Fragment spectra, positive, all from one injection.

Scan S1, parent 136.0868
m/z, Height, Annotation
136.0868, 999, precursor
134.0711, 75, 
121.0760, 75, 
111.0554, 232, 
110.0714, 102, C5H8N3+ (loss of C2H2)
109.0762, 426, C6H9N2+ (loss of HCN)
97.0763, 107, C5H9N2+ (loss of C2HN)
96.0685, 321, 
96.0559, 227, C4H6N3+ (loss of C3H4)
95.0607, 481, C5H7N2+ (loss of C2H3N)
94.0529, 57, C5H6N2+•
93.0451, 99, C5H5N2+ (loss of C2H5N)
81.0452, 52, C4H5N2+ (loss of C3H5N)
69.0453, 76, C3H5N2+ (loss of C4H5N)
68.0501, 140, C4H6N+ (loss of C3H4N2)
56.0502, 117, C3H6N+ (loss of C4H4N2)
55.0424, 142, 
54.0346, 70, C3H4N+ (loss of C4H6N2)
Annotation: The ion is C7H10N3+. Retention 480 s.

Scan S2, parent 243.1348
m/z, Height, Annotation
243.1349, 457, precursor
220.1190, 737, 
203.1123, 102, 
202.1084, 999, C10H12N5+ (loss of C2H3N)
179.0925, 280, 
178.9592, 215, 
175.0977, 105, C9H11N4+ (loss of C3H4N2)
163.0977, 173, C8H11N4+ (loss of C4H4N2)
161.0820, 774, C8H9N4+ (loss of C4H6N2)
136.0866, 132, C7H10N3+
135.0664, 95, C6H7N4+
134.0712, 97, C7H8N3+
122.0713, 126, C6H8N3+
120.0558, 115, C6H6N3+
107.0606, 105, C6H7N2+
97.0764, 101, C5H9N2+
95.0608, 92, C5H7N2+
81.0452, 96, C4H5N2+
Annotation: The ion is C12H15N6+. This ion alone may not settle the call. Retention 480 s.

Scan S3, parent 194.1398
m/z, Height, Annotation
194.1398, 772, precursor
177.1133, 618, 
153.1133, 544, C7H13N4+ (loss of C2H3N)
152.1181, 374, C8H14N3+ (loss of CH2N2)
151.0975, 349, C7H11N4+ (loss of C2H5N)
150.1025, 390, C8H12N3+ (loss of CH4N2)
149.0820, 392, C7H9N4+ (loss of C2H7N)
138.1024, 447, C7H12N3+ (loss of C2H4N2)
136.0868, 994, C7H10N3+ (loss of C2H6N2)
124.0870, 317, C6H10N3+ (loss of C3H6N2)
112.0871, 999, C5H10N3+ (loss of C4H6N2)
111.0919, 650, C6H11N2+ (loss of C3H5N3)
110.0714, 472, C5H8N3+ (loss of C4H8N2)
109.0762, 470, C6H9N2+ (loss of C3H7N3)
97.0763, 426, C5H9N2+ (loss of C4H7N3)
85.0765, 412, C4H9N2+
83.0608, 400, C4H7N2+
70.0657, 333, C4H8N+
Annotation: The ion is C9H16N5+. Retention 482 s.

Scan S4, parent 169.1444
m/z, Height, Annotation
169.1445, 301, precursor
152.1181, 271, C8H14N3+ (loss of NH3)
126.1026, 173, C6H12N3+ (loss of C2H5N)
126.0856, 174, 
125.1073, 145, C7H13N2+ (loss of CH4N2)
125.0821, 185, C5H9N4+ (loss of C3H8)
125.0709, 179, 
124.0869, 999, C6H10N3+ (loss of C2H7N)
112.0870, 138, C5H10N3+ (loss of C3H7N)
111.0919, 670, C6H11N2+ (loss of C2H6N2)
110.0714, 202, C5H8N3+ (loss of C3H9N)
99.0919, 153, C5H11N2+ (loss of C3H6N2)
98.0716, 181, C4H8N3+ (loss of C4H9N)
97.0764, 209, C5H9N2+ (loss of C3H8N2)
85.0765, 261, C4H9N2+ (loss of C4H8N2)
83.0608, 748, C4H7N2+ (loss of C4H10N2)
59.0611, 537, C2H7N2+
56.0502, 200, C3H6N+
Annotation: The ion is C8H17N4+. Retention 483 s.

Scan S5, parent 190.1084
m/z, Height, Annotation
190.1085, 229, precursor
175.0977, 57, 
173.0820, 71, C9H9N4+ (loss of NH3)
151.0977, 78, C7H11N4+ (loss of C2HN)
150.1023, 85, C8H12N3+ (loss of CN2)
150.0900, 77, 
150.0852, 71, 
149.0820, 999, C7H9N4+ (loss of C2H3N)
148.0867, 192, C8H10N3+ (loss of CH2N2)
124.0869, 110, C6H10N3+ (loss of C3H2N2)
122.0713, 82, C6H8N3+ (loss of C3H4N2)
110.0714, 99, C5H8N3+ (loss of C4H4N2)
109.0762, 73, C6H9N2+ (loss of C3H3N3)
108.0558, 123, C5H6N3+ (loss of C4H6N2)
107.0606, 156, C6H7N2+ (loss of C3H5N3)
85.0401, 78, 
80.0500, 114, C5H6N+
67.0297, 815, C3H3N2+
Annotation: The ion is C9H12N5+. Retention 483 s.

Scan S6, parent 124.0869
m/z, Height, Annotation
124.0869, 999, precursor
109.0762, 12, 
108.0809, 13, 
107.0606, 55, C6H7N2+ (loss of NH3)
97.0764, 25, C5H9N2+ (loss of HCN)
95.0607, 20, C5H7N2+ (loss of CH3N)
85.0765, 20, C4H9N2+ (loss of C2HN)
84.0642, 12, 
83.0608, 283, C4H7N2+ (loss of C2H3N)
82.0656, 24, C5H8N+ (loss of CH2N2)
82.0530, 122, 
82.0489, 20, 
81.0452, 348, C4H5N2+ (loss of C2H5N)
80.0500, 9, 
68.0501, 27, C4H6N+ (loss of C2H4N2)
58.0658, 10, 
56.0502, 34, C3H6N+ (loss of C3H4N2)
54.0346, 57, C3H4N+ (loss of C3H6N2)
Annotation: The ion is C6H10N3+. Retention 485 s.

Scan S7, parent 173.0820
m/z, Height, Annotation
173.0820, 177, precursor
150.0661, 31, 
147.0789, 141, C8H9N3+•
146.0710, 34, 
135.0789, 44, 
134.0712, 117, C7H8N3+ (loss of C2HN)
133.0634, 764, C7H7N3+•
132.0556, 158, C7H6N3+ (loss of C2H3N)
111.0554, 114, 
110.0476, 33, 
107.0480, 32, 
106.0528, 127, C6H6N2+•
96.0322, 29, 
93.0451, 56, C5H5N2+ (loss of C4H4N2)
92.0373, 999, C5H4N2+•
91.0295, 58, C5H3N2+ (loss of C4H6N2)
68.0375, 32, 
65.0266, 213, C4H3N+•
Annotation: The ion is C9H9N4+. Possibly formed in the source. Retention 488 s.

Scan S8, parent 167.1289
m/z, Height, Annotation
167.1289, 122, precursor
150.1024, 107, C8H12N3+ (loss of NH3)
126.1025, 56, C6H12N3+ (loss of C2H3N)
126.0854, 73, 
125.1073, 30, 
125.0822, 999, C5H9N4+ (loss of C3H6)
124.0869, 77, C6H10N3+ (loss of C2H5N)
122.0713, 44, C6H8N3+ (loss of C2H7N)
111.0918, 89, C6H11N2+ (loss of C2H4N2)
109.0762, 110, C6H9N2+ (loss of C2H6N2)
98.0715, 26, 
97.0763, 31, 
85.0765, 41, C4H9N2+ (loss of C4H6N2)
84.0812, 41, C5H10N+ (loss of C3H5N3)
83.0608, 33, 
70.0657, 40, C4H8N+ (loss of C4H7N3)
59.0611, 58, C2H7N2+
56.0502, 27, 
Annotation: The ion is C8H15N4+. Retention 491 s.

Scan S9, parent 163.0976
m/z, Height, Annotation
163.0976, 999, precursor
148.0868, 228, 
140.0817, 88, 
137.0710, 145, 
136.0867, 328, C7H10N3+ (loss of HCN)
124.0868, 210, C6H10N3+ (loss of C2HN)
124.0632, 78, 
123.0915, 109, C7H11N2+ (loss of CN2)
123.0791, 254, C6H9N3+•
123.0666, 89, C5H7N4+ (loss of C3H4)
122.0713, 750, C6H8N3+ (loss of C2H3N)
107.0606, 96, C6H7N2+ (loss of C2H4N2)
97.0763, 151, C5H9N2+ (loss of C3H2N2)
95.0608, 124, C5H7N2+ (loss of C3H4N2)
83.0609, 288, C4H7N2+ (loss of C4H4N2)
82.0530, 225, 
81.0452, 330, C4H5N2+ (loss of C4H6N2)
54.0346, 229, C3H4N+
Annotation: The ion is C8H11N4+. Retention 494 s.

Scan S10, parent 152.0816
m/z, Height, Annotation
152.0816, 655, precursor
138.9799, 70, 
133.9745, 113, 
125.0902, 84, 
124.0869, 999, C6H10N3+ (loss of CO)
117.9596, 82, 
115.9642, 188, 
112.0870, 96, 
112.0181, 80, 
111.0792, 64, 
111.0204, 184, 
110.0714, 93, C5H8N3+ (loss of C2H2O)
101.0122, 64, 
100.0142, 156, 
98.0075, 119, 
97.0098, 265, 
89.0023, 198, 
88.0046, 455, 
Annotation: The ion is C7H10N3O+. Retention 495 s.
Ranked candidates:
  1-Methyl-L-histidine, Cn1cnc(CC(N)C(=O)O)c1 as [M+H-H2O]+: 28%
  N-Methylhistidine, CNC(Cc1cnc[nH]1)C(=O)O as [M+H-H2O]+: 8%
  3-methylhistidine, C[n+]1c[nH]cc1CC(N)C(=O)O as [M+H-H2O]+: 4%
  something else: 60%

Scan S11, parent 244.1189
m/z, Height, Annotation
244.1189, 999, precursor
226.1084, 25, C12H12N5+ (loss of H2O)
204.1241, 24, 
203.1290, 16, 
203.0925, 40, C10H11N4O+ (loss of C2H3N)
202.1084, 18, C10H12N5+ (loss of C2H2O)
187.0974, 17, C10H11N4+ (loss of C2H3NO)
186.0661, 18, C10H8N3O+ (loss of C2H6N2)
175.0976, 18, C9H11N4+ (loss of C3H3NO)
163.0976, 22, C8H11N4+ (loss of C4H3NO)
137.0820, 20, C6H9N4+
136.0866, 29, C7H10N3+
118.0865, 19, 
112.0870, 18, C5H10N3+
110.0715, 41, C5H8N3+
109.0762, 17, C6H9N2+
107.9670, 23, 
59.0611, 23, C2H7N2+
Annotation: Best formula C12H13N5O as [M+H]+; not identified further. Retention 497 s.

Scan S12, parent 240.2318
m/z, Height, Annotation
240.2318, 999, precursor
199.2250, 69, 
198.2213, 433, C13H28N+ (loss of C2H2O)
181.1947, 50, C13H25+ (loss of C2H5NO)
177.9795, 63, 
159.9689, 150, 
131.9742, 88, 
125.1324, 80, C9H17+
111.1170, 228, C8H15+
97.1015, 270, C7H13+
90.9770, 48, 
85.1016, 105, C6H13+
83.0860, 286, C6H11+
71.0861, 74, C5H11+
69.0705, 448, C5H9+
60.0451, 297, C2H6NO+
57.0706, 107, C4H9+
55.0550, 183, C4H7+
Annotation: The ion is C15H30NO+. Retention 501 s.

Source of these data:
Acquired on: Q Exactive
Study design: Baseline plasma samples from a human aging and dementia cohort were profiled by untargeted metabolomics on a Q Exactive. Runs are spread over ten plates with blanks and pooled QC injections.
Run type: blank
Project: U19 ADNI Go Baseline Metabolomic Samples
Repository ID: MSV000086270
